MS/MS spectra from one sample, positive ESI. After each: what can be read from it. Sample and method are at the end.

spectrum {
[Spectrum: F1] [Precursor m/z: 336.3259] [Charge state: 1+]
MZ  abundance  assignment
67.055  0.397  C5H7+
69.070  0.583  C5H9+
81.070  0.814  C6H9+
83.086  0.595  C6H11+
95.086  1.000  C7H11+
97.101  0.543  C7H13+
109.101  0.655  C8H13+
123.117  0.403  C9H15+
319.299  0.725  C22H39O+ (loss of NH3)
336.326  0.352  C22H42NO+ (precursor)
}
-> Ion formula C22H42NO+; adduct and structure open. Confidence 0.99. Elutes at 327 s.

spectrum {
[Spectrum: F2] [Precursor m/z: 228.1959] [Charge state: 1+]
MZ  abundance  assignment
67.055  0.351  C5H7+
69.070  0.168  C5H9+
81.070  0.352  C6H9+
83.086  0.442  C6H11+
95.086  1.000  C7H11+
109.101  0.621  C8H13+
119.976  0.480
163.966  0.499
175.149  0.840  C13H19+ (loss of 2 H2O + NH3)
193.159  0.174  C13H21O+ (loss of H2O + NH3)
}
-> Ion formula C13H26NO2+; adduct and structure open. Confidence 0.99. Elutes at 328 s.

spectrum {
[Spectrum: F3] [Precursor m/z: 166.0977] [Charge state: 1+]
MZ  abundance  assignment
83.061  0.082  C4H7N2+ (loss of C4H5NO)
84.045  0.052  C4H6NO+ (loss of C4H6N2)
107.060  0.044  C6H7N2+ (loss of C2H5NO)
124.087  1.000  C6H10N3+ (loss of C2H2O)
125.071  0.091  C6H9N2O+ (loss of C2H3N)
125.082  0.100
125.091  0.028
148.087  0.100  C8H10N3+ (loss of H2O)
149.072  0.057  C8H9N2O+ (loss of NH3)
166.098  0.440  C8H12N3O+ (precursor)
}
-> Ion C8H12N3O+, likely [M+H]+ of C8H11N3O; structure open. Confidence 0.89. Elutes at 333 s.
Candidates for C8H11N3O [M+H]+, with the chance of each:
  0.09 N-(2,5-dimethylpyrimidin-4-yl)acetamide, CC(=O)Nc1nc(C)ncc1C (in silico)
  0.04 CC(=O)Nc1cnc(C)nc1C (in silico)
  0.04 CC(=O)Nc1nc(C)cnc1C (in silico)
  0.83 other

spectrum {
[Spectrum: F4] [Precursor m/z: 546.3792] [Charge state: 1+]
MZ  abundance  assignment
57.070  0.356  C4H9+
343.264  0.134  C23H35O2+
344.267  0.022
385.274  1.000  C25H37O3+
386.278  0.150
469.331  0.045  C30H45O4+ (loss of C2H7NO2)
}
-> Ion C32H52NO6+, likely [M+NH4]+ of C32H48O6; structure open. Likely class: Prenol lipids. Confidence 0.92. Elutes at 335 s.

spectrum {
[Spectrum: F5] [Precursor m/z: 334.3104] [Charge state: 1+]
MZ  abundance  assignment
67.055  0.523  C5H7+
69.070  0.225  C5H9+
81.070  0.914  C6H9+
95.086  1.000  C7H11+
109.101  0.743  C8H13+
121.101  0.317  C9H13+
123.117  0.415  C9H15+
135.117  0.277  C10H15+
317.284  0.840  C22H37O+ (loss of NH3)
334.309  0.332  C22H40NO+ (precursor)
}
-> Ion formula C22H40NO+; adduct and structure open. Confidence 1.00. Elutes at 336 s.

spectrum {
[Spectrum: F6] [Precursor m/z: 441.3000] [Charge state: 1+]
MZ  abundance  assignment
57.070  1.000  C4H9+
80.948  0.224
235.133  0.777  C14H19O3+
311.163  0.233  C20H23O3+
315.233  0.118  C21H31O2+
329.175  0.396  C20H25O4+
367.227  0.746  C24H31O3+ (loss of C4H10O)
385.239  0.785  C24H33O4+ (loss of C4H8)
423.291  0.226  C28H39O3+ (loss of H2O)
441.300  0.658  C28H41O4+ (precursor)
}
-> Ion formula C28H41O4+; adduct and structure open. Confidence 0.99. Elutes at 336 s.

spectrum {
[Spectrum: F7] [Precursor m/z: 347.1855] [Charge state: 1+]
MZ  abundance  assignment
57.070  0.474  C4H9+
189.128  0.107  C13H17O+
199.112  0.119  C14H15O+
217.123  0.304  C14H17O2+
227.107  0.131  C15H15O2+
243.138  0.167  C16H19O2+
245.117  0.509  C15H17O3+
263.128  0.222  C15H19O4+ (loss of C5H8O)
273.112  1.000  C16H17O4+ (loss of C4H10O)
291.122  0.190  C16H19O5+ (loss of C4H8)
}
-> Ion formula C20H27O5+; adduct and structure open. Confidence 1.00. Elutes at 337 s.

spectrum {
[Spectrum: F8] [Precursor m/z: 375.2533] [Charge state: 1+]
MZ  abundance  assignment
57.070  1.000  C4H9+
127.075  0.152  C7H11O2+
193.123  0.106  C12H17O2+
235.133  0.108  C14H19O3+
245.117  0.074  C15H17O3+
249.185  0.060  C16H25O2+
291.195  0.238  C18H27O3+ (loss of C5H8O)
301.179  0.198  C19H25O3+ (loss of C4H10O)
319.190  0.063  C19H27O4+ (loss of C4H8)
375.253  0.076  C23H35O4+ (precursor)
}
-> Ion formula C23H35O4+; adduct and structure open. Confidence 0.99. Elutes at 339 s.

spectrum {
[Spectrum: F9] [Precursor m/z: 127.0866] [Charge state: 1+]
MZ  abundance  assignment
59.061  0.610  C2H7N2+ (loss of C4H4O)
68.050  0.202  C4H6N+ (loss of C2H5NO)
69.034  0.280  C4H5O+ (loss of C2H6N2)
85.040  0.492  C3H5N2O+ (loss of C3H6)
85.076  0.468  C4H9N2+ (loss of C2H2O)
86.060  0.119  C4H8NO+ (loss of C2H3N)
99.092  0.243  C5H11N2+ (loss of CO)
109.028  0.145
110.060  0.115  C6H8NO+ (loss of NH3)
127.087  1.000  C6H11N2O+ (precursor)
}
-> Ion formula C6H11N2O+; adduct and structure open. Confidence 1.00. Elutes at 342 s.

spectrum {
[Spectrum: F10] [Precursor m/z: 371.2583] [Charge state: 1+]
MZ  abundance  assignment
57.070  0.626  C4H9+
203.070  0.819  C12H11O3+
213.128  0.240  C15H17O+
241.123  0.196  C16H17O2+
259.133  0.828  C16H19O3+
269.190  0.214  C19H25O+
297.185  0.469  C20H25O2+ (loss of C4H10O)
315.195  1.000  C20H27O3+ (loss of C4H8)
353.250  0.116  C24H33O2+ (loss of H2O)
371.259  0.502  C24H35O3+ (precursor)
}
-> Ion formula C24H35O3+; adduct and structure open. Confidence 0.99. Elutes at 342 s.

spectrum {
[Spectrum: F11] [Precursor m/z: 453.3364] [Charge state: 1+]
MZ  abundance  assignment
57.070  1.000  C4H9+
109.101  0.065  C8H13+
149.133  0.036
151.148  0.030
167.143  0.036
195.138  0.075  C12H19O2+
311.200  0.172  C21H27O2+
367.264  0.528  C25H35O2+ (loss of C5H10O)
368.267  0.082
453.337  0.203  C30H45O3+ (precursor)
}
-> Ion formula C30H45O3+; adduct and structure open. Confidence 1.00. Elutes at 342 s.

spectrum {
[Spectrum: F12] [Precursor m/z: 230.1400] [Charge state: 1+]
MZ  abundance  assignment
107.061  0.065  C6H7N2+
148.087  0.268  C8H10N3+ (loss of C4H6N2)
149.071  0.080  C6H7N5+•
172.087  0.020  C10H10N3+ (loss of C2H6N2)
184.889  0.017
189.114  0.183  C10H13N4+ (loss of C2H3N)
190.098  0.051
208.886  0.012
213.114  0.016  C12H13N4+ (loss of NH3)
230.141  1.000  C12H16N5+ (precursor)
}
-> Ion formula C12H16N5+; adduct and structure open. Confidence 0.94. Elutes at 343 s.

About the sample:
Source given for the study: environmental samples
Mass spectrometer: Q Exactive
Study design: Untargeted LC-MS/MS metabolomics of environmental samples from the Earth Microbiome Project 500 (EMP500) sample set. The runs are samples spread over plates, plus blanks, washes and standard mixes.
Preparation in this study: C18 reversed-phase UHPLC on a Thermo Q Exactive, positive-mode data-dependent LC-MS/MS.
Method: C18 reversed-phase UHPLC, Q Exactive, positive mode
Project: EMP 500 Metabolomics
Keywords: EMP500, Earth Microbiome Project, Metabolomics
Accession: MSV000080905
